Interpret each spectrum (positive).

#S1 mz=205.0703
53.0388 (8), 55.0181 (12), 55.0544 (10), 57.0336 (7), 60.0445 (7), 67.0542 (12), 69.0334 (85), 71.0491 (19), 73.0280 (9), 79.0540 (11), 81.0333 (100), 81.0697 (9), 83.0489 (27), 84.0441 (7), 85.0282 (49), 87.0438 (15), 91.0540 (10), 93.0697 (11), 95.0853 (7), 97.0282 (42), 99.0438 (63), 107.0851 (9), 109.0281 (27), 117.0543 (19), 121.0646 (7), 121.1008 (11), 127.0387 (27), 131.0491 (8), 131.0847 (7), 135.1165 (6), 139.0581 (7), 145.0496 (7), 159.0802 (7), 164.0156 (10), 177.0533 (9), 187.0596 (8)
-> Ion formula C8H13O6+; adduct and structure open. tR 0.1 min.
Peak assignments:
- 187.0596 C8H11O5+
- 145.0496 C6H9O4+
- 127.0387 C6H7O3+
- 117.0543 C5H9O3+
- 109.0281 C6H5O2+
- 99.0438 C5H7O2+
- 97.0282 C5H5O2+
- 93.0697 C7H9+
- 91.0540 C7H7+
- 87.0438 C4H7O2+
- 85.0282 C4H5O2+
- 83.0489 C5H7O+
- 81.0697 C6H9+
- 81.0333 C5H5O+
- 79.0540 C6H7+
- 73.0280 C3H5O2+
- 71.0491 C4H7O+
- 69.0334 C4H5O+
- 67.0542 C5H7+
- 57.0336 C3H5O+
- 55.0544 C4H7+
- 55.0181 C3H3O+
- 53.0388 C4H5+

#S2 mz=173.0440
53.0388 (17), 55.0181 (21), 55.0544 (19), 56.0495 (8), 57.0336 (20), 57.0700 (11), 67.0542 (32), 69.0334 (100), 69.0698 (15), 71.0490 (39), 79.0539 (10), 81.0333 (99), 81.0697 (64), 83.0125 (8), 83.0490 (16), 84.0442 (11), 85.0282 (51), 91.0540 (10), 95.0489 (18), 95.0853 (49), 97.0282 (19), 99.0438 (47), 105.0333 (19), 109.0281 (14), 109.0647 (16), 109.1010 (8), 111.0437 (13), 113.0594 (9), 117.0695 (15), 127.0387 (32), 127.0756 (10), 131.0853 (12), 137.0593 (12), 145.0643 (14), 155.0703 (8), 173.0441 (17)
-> Ion formula C7H9O5+; adduct and structure open. tR 0.1 min.
Peak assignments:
- 173.0441 C7H9O5+ (precursor)
- 127.0387 C6H7O3+
- 111.0437 C6H7O2+
- 109.0281 C6H5O2+
- 99.0438 C5H7O2+
- 97.0282 C5H5O2+
- 95.0489 C6H7O+
- 85.0282 C4H5O2+
- 83.0490 C5H7O+
- 83.0125 C4H3O2+
- 81.0333 C5H5O+
- 71.0490 C4H7O+
- 69.0334 C4H5O+
- 67.0542 C5H7+
- 57.0700 C4H9+
- 57.0336 C3H5O+
- 55.0544 C4H7+
- 55.0181 C3H3O+
- 53.0388 C4H5+

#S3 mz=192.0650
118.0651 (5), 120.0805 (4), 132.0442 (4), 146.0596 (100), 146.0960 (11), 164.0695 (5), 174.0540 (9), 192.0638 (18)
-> Ion C10H10NO3+, likely [M+H]+ of C10H9NO3; structure open. tR 0.1 min.
Peak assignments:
- 192.0638 C10H10NO3+ (precursor)
- 174.0540 C10H8NO2+
- 164.0695 C9H10NO2+
- 146.0596 C9H8NO+
- 132.0442 C8H6NO+
- 120.0805 C8H10N+
- 118.0651 C8H8N+
Ranked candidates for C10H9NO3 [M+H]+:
- (2-oxo-2,3-dihydro-1H-indol-3-yl)acetic acid, O=C(O)CC1C(O)=Nc2ccccc21: 47%
- 5-hydroxyindole-3-acetic acid, O=C(O)Cc1c[nH]c2ccc(O)cc12: 10%
- none of these: 43%

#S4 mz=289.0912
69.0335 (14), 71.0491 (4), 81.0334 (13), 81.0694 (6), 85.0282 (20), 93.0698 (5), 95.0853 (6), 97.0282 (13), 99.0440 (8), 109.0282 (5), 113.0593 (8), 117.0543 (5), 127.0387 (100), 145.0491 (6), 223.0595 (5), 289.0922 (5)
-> Ion formula C12H17O8+; adduct and structure open. tR 0.1 min.
Peak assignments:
- 289.0922 C12H17O8+ (precursor)
- 223.0595 C11H11O5+
- 145.0491 C6H9O4+
- 127.0387 C6H7O3+
- 117.0543 C5H9O3+
- 113.0593 C6H9O2+
- 109.0282 C6H5O2+
- 99.0440 C5H7O2+
- 97.0282 C5H5O2+
- 95.0853 C7H11+
- 93.0698 C7H9+
- 85.0282 C4H5O2+
- 81.0694 C6H9+
- 81.0334 C5H5O+
- 71.0491 C4H7O+
- 69.0335 C4H5O+

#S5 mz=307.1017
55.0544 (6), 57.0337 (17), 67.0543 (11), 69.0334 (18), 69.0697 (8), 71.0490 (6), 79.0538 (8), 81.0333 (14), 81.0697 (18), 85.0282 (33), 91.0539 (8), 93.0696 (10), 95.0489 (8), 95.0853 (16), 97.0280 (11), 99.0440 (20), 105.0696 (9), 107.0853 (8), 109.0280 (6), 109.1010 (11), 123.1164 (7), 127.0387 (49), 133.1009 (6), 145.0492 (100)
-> Ion formula C12H19O9+; adduct and structure open. tR 0.1 min.
Peak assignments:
- 145.0492 C6H9O4+
- 133.1009 C10H13+
- 127.0387 C6H7O3+
- 123.1164 C9H15+
- 109.1010 C8H13+
- 109.0280 C6H5O2+
- 107.0853 C8H11+
- 105.0696 C8H9+
- 99.0440 C5H7O2+
- 97.0280 C5H5O2+
- 95.0853 C7H11+
- 95.0489 C6H7O+
- 93.0696 C7H9+
- 91.0539 C7H7+
- 85.0282 C4H5O2+
- 81.0697 C6H9+
- 81.0333 C5H5O+
- 79.0538 C6H7+
- 71.0490 C4H7O+
- 69.0697 C5H9+
- 69.0334 C4H5O+
- 67.0543 C5H7+
- 57.0337 C3H5O+
- 55.0544 C4H7+

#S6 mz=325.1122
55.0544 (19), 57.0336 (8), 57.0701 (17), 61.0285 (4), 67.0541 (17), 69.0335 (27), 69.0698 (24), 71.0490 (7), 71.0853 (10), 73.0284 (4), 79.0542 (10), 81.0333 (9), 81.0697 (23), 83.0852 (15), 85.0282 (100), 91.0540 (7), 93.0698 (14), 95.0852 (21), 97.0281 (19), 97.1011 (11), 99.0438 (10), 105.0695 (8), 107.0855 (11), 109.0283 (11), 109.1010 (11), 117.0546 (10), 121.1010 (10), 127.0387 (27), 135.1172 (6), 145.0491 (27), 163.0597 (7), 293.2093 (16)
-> Ion C12H21O10+, likely [M+H]+ of C12H20O10; structure open. tR 0.1 min.
Peak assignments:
- 163.0597 C6H11O5+
- 145.0491 C6H9O4+
- 135.1172 C10H15+
- 127.0387 C6H7O3+
- 121.1010 C9H13+
- 117.0546 C5H9O3+
- 109.1010 C8H13+
- 109.0283 C6H5O2+
- 107.0855 C8H11+
- 105.0695 C8H9+
- 99.0438 C5H7O2+
- 97.1011 C7H13+
- 97.0281 C5H5O2+
- 95.0852 C7H11+
- 93.0698 C7H9+
- 91.0540 C7H7+
- 85.0282 C4H5O2+
- 83.0852 C6H11+
- 81.0697 C6H9+
- 81.0333 C5H5O+
- 79.0542 C6H7+
- 73.0284 C3H5O2+
- 71.0853 C5H11+
- 71.0490 C4H7O+
- 69.0698 C5H9+
- 69.0335 C4H5O+
- 67.0541 C5H7+
- 61.0285 C2H5O2+
- 57.0701 C4H9+
- 57.0336 C3H5O+
- 55.0544 C4H7+
Ranked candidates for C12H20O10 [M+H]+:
- O=C1COC(CO)C(O)C1OC1OC(CO)C(O)C(O)C1O: 10%
- bis-fructose 2',1:2,1'-dianhydride, OCC1OC2(COC3(CO2)OC(CO)C(O)C3O)C(O)C1O: 3%
- none of these: 87%

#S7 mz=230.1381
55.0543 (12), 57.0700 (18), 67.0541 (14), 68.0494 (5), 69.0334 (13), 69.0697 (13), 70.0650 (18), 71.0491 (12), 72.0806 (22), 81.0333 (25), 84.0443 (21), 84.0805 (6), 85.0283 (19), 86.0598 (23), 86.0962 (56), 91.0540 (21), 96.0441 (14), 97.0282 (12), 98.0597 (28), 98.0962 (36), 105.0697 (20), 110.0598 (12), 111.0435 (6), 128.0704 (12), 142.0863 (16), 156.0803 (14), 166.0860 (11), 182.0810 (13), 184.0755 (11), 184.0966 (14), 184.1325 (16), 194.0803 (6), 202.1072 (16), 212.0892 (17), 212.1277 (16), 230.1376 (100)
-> Ion formula C11H20NO4+; adduct and structure open. tR 0.1 min.
Peak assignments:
- 230.1376 C11H20NO4+ (precursor)
- 212.1277 C11H18NO3+
- 202.1072 C9H16NO4+
- 184.1325 C10H18NO2+
- 184.0966 C9H14NO3+
- 182.0810 C9H12NO3+
- 166.0860 C9H12NO2+
- 142.0863 C7H12NO2+
- 128.0704 C6H10NO2+
- 111.0435 C6H7O2+
- 110.0598 C6H8NO+
- 105.0697 C8H9+
- 98.0962 C6H12N+
- 98.0597 C5H8NO+
- 97.0282 C5H5O2+
- 96.0441 C5H6NO+
- 91.0540 C7H7+
- 86.0962 C5H12N+
- 86.0598 C4H8NO+
- 85.0283 C4H5O2+
- 84.0805 C5H10N+
- 84.0443 C4H6NO+
- 81.0333 C5H5O+
- 72.0806 C4H10N+
- 71.0491 C4H7O+
- 70.0650 C4H8N+
- 69.0697 C5H9+
- 69.0334 C4H5O+
- 68.0494 C4H6N+
- 67.0541 C5H7+
- 57.0700 C4H9+
- 55.0543 C4H7+

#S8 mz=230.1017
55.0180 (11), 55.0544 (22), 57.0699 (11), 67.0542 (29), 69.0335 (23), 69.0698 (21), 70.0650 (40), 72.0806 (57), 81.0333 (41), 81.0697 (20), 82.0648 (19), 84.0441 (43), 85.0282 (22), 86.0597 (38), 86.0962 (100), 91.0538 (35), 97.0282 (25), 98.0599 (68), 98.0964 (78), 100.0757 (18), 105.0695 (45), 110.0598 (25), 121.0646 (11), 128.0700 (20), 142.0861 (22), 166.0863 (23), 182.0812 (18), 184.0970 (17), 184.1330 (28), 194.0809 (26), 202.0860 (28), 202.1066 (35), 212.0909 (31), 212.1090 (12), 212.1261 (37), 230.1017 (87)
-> Ion formula C10H16NO5+; adduct and structure open. tR 0.2 min.
Peak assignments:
- 230.1017 C10H16NO5+ (precursor)
- 212.0909 C10H14NO4+
- 202.1066 C9H16NO4+
- 194.0809 C10H12NO3+
- 184.0970 C9H14NO3+
- 182.0812 C9H12NO3+
- 166.0863 C9H12NO2+
- 142.0861 C7H12NO2+
- 128.0700 C6H10NO2+
- 121.0646 C8H9O+
- 110.0598 C6H8NO+
- 105.0695 C8H9+
- 100.0757 C5H10NO+
- 98.0964 C6H12N+
- 98.0599 C5H8NO+
- 97.0282 C5H5O2+
- 91.0538 C7H7+
- 86.0962 C5H12N+
- 86.0597 C4H8NO+
- 85.0282 C4H5O2+
- 84.0441 C4H6NO+
- 82.0648 C5H8N+
- 81.0697 C6H9+
- 81.0333 C5H5O+
- 72.0806 C4H10N+
- 70.0650 C4H8N+
- 69.0698 C5H9+
- 69.0335 C4H5O+
- 67.0542 C5H7+
- 57.0699 C4H9+
- 55.0544 C4H7+
- 55.0180 C3H3O+
Ranked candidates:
- Linamarin, CC(C)(C#N)OC1OC(CO)C(O)C(O)C1O as [M+H-H2O]+: 30%
- CC(C)CC1NC(=O)COC(=O)COC1=O as [M+H]+ (in silico): 4%
- none of these: 66%

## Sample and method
Source: Mus musculus
Mass spectrometer: Q Exactive
Stomach position: left
Health: Chagas disease (infected)
Material: stomach tissue
Time: 12 days
Method: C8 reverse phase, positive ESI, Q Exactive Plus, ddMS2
Data set: Mice GIMap Stomach Positive
MassIVE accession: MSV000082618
